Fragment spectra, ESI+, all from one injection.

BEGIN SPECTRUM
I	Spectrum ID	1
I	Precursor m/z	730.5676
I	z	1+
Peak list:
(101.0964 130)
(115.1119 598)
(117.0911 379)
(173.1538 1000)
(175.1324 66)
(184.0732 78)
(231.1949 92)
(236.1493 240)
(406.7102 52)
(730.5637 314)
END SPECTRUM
The ion is C37H80NO12+. Class: Organooxygen compounds. Retention time: 11.1 min.
Peak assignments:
730.5637 = precursor
236.1493 = C10H22NO5+
231.1949 = C13H27O3+
175.1324 = C9H19O3+
173.1538 = C10H21O2+
117.0911 = C6H13O2+
115.1119 = C7H15O+
101.0964 = C6H13O+

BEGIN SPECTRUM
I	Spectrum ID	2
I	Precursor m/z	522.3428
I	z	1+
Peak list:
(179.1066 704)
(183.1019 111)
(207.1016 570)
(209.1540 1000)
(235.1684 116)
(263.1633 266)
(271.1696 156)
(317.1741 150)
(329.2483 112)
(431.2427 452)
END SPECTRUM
Likely formula C29H44O7 ([M+NH4]+, ion C29H48NO7+). Retention time: 11.1 min.
Peak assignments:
329.2483 = C22H33O2+
317.1741 = C19H25O4+
271.1696 = C18H23O2+
209.1540 = C13H21O2+
207.1016 = C12H15O3+
183.1019 = C10H15O3+
179.1066 = C11H15O2+

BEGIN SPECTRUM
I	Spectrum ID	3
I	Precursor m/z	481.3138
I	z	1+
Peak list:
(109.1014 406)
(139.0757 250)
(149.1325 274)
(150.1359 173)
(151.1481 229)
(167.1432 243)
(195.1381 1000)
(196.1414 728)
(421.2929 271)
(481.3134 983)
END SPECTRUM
Likely formula C25H46O7 ([M+Na]+, ion C25H46NaO7+). Retention time: 11.2 min.
Peak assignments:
481.3134 = precursor
421.2929 = C23H42NaO5+ (loss of C2H4O2)
195.1381 = C12H19O2+
167.1432 = C11H19O+
151.1481 = C11H19+
149.1325 = C11H17+
139.0757 = C8H11O2+
109.1014 = C8H13+

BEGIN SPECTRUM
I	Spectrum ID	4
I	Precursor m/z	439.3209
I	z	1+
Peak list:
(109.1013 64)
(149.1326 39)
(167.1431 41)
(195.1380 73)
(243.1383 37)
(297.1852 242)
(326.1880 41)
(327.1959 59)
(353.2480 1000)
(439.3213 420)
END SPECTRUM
The ion is C29H43O3+. Retention time: 11.2 min.
Peak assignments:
439.3213 = precursor
353.2480 = C24H33O2+ (loss of C5H10O)
327.1959 = C21H27O3+
297.1852 = C20H25O2+
195.1380 = C12H19O2+
167.1431 = C11H19O+
109.1013 = C8H13+

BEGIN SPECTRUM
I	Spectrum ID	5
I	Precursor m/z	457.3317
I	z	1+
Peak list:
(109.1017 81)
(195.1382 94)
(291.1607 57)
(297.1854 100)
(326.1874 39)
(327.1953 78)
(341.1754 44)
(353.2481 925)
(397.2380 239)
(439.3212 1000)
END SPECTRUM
The ion is C29H45O4+. Retention time: 11.2 min.
Peak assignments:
439.3212 = C29H43O3+ (loss of H2O)
353.2481 = C24H33O2+
327.1953 = C21H27O3+
297.1854 = C20H25O2+
195.1382 = C12H19O2+
109.1017 = C8H13+

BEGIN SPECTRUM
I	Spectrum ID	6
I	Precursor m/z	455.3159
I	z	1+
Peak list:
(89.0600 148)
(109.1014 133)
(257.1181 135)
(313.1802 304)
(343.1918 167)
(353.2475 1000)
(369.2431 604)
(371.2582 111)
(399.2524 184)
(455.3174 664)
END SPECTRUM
Best ion formula, uncertain: C29H43O4+. Retention time: 11.2 min.
Peak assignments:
455.3174 = precursor
399.2524 = C25H35O4+ (loss of C4H8)
371.2582 = C24H35O3+ (loss of C5H8O)
369.2431 = C24H33O3+ (loss of C5H10O)
353.2475 = C24H33O2+
343.1918 = C21H27O4+
313.1802 = C20H25O3+
257.1181 = C16H17O3+
109.1014 = C8H13+

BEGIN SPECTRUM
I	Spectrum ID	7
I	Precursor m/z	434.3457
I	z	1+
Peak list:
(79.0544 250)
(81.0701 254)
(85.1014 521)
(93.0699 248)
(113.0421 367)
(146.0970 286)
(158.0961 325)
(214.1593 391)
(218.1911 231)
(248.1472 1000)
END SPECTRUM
Best formula C27H47NOS as [M+H]+; not identified further. Retention time: 11.3 min.
Peak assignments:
248.1472 = C15H22NS+
218.1911 = C15H24N+
214.1593 = C15H20N+
158.0961 = C11H12N+
146.0970 = C10H12N+
113.0421 = C6H9S+
93.0699 = C7H9+
85.1014 = C6H13+
81.0701 = C6H9+
79.0544 = C6H7+

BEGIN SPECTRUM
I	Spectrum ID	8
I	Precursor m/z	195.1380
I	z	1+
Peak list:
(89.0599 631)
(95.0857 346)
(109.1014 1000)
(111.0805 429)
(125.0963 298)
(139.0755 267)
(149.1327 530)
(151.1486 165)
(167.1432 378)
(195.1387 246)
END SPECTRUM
The ion is C12H19O2+. Retention time: 11.3 min.
Peak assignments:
195.1387 = precursor
167.1432 = C11H19O+ (loss of CO)
151.1486 = C11H19+ (loss of CO2)
149.1327 = C11H17+ (loss of CH2O2)
139.0755 = C8H11O2+ (loss of C4H8)
125.0963 = C8H13O+ (loss of C4H6O)
111.0805 = C7H11O+ (loss of C5H8O)
109.1014 = C8H13+ (loss of C4H6O2)
95.0857 = C7H11+

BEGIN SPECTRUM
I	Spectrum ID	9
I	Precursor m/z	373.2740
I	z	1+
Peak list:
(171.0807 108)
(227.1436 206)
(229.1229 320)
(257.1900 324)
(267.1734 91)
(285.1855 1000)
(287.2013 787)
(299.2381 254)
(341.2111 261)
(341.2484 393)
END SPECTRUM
The ion is C24H37O3+. Retention time: 11.4 min.
Peak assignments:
341.2484 = C23H33O2+ (loss of CH4O)
299.2381 = C21H31O+ (loss of C3H6O2)
287.2013 = C19H27O2+ (loss of C5H10O)
285.1855 = C19H25O2+ (loss of C5H12O)
257.1900 = C18H25O+
229.1229 = C15H17O2+
227.1436 = C16H19O+
171.0807 = C12H11O+

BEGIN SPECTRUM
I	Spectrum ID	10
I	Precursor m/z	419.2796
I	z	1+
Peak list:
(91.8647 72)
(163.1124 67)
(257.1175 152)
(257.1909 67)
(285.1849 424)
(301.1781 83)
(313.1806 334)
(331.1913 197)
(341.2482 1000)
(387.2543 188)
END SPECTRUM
The ion is C25H39O5+. Retention time: 11.6 min.
Peak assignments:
387.2543 = C24H35O4+ (loss of CH4O)
341.2482 = C23H33O2+ (loss of C2H6O3)
331.1913 = C20H27O4+ (loss of C5H12O)
285.1849 = C19H25O2+
257.1909 = C18H25O+
163.1124 = C11H15O+

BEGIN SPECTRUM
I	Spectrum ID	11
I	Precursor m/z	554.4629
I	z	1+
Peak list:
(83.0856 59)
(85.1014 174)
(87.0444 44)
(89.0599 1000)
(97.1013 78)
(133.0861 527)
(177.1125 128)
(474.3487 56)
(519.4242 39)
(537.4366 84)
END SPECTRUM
Likely formula C29H60O8 ([M+NH4]+, ion C29H64NO8+). Retention time: 11.6 min.
Candidates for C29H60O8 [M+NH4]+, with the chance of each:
CCCCCCCCCCCCCCCOCCOCCOCCOCCOCCOCCOCCO: 0.48
none of these: 0.52
Peak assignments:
537.4366 = C29H61O8+ (loss of NH3)
97.1013 = C7H13+
87.0444 = C4H7O2+
85.1014 = C6H13+
83.0856 = C6H11+

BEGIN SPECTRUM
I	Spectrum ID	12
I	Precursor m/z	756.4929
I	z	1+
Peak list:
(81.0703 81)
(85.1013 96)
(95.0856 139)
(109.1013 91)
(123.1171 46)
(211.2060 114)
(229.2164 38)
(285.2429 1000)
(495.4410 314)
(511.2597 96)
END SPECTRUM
[M+NH4]+ of SQDG 14:0_14:0, C37H70O12S (rule-based lipid annotation). Retention time: 11.6 min.
Peak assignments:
495.4410 = C31H59O4+
285.2429 = C17H33O3+
211.2060 = C14H27O+
123.1171 = C9H15+
109.1013 = C8H13+
95.0856 = C7H11+
85.1013 = C6H13+
81.0703 = C6H9+

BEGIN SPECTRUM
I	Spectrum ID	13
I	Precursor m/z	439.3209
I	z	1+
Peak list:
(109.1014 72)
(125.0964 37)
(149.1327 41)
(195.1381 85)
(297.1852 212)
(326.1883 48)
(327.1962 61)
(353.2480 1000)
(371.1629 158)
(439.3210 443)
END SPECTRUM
The ion is C29H43O3+. Retention time: 11.8 min.
Peak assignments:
439.3210 = precursor
353.2480 = C24H33O2+ (loss of C5H10O)
327.1962 = C21H27O3+
297.1852 = C20H25O2+
195.1381 = C12H19O2+
149.1327 = C11H17+
109.1014 = C8H13+

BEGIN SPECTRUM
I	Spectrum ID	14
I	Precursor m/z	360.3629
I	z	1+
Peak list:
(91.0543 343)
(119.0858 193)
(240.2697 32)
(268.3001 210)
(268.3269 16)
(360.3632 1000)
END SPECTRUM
The ion is C25H46N+. Retention time: 12.4 min.
Peak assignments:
360.3632 = precursor
268.3001 = C18H38N+ (loss of C7H8)
240.2697 = C16H34N+
119.0858 = C9H11+
91.0543 = C7H7+

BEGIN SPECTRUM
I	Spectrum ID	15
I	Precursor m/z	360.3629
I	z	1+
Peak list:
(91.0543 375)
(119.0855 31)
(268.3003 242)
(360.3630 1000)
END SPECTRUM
Cetalkonium, CCCCCCCCCCCCCCCC[N+](C)(C)Cc1ccccc1 or a close isomer (C25H46N, [M]+). Class: Benzene and substituted derivatives. Retention time: 12.9 min.
Candidates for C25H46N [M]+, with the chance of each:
Cetalkonium, CCCCCCCCCCCCCCCC[N+](C)(C)Cc1ccccc1: 0.97
none of these: 0.03
Peak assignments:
360.3630 = precursor
268.3003 = C18H38N+ (loss of C7H8)
119.0855 = C9H11+
91.0543 = C7H7+

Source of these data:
Source given for the study: environmental samples
Instrument: Q Exactive
Preparation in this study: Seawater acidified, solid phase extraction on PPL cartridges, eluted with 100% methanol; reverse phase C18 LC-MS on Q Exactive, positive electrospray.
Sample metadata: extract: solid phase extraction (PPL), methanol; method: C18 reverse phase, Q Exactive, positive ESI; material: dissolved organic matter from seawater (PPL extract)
Data set: Lab ETNP 2017 and 2018
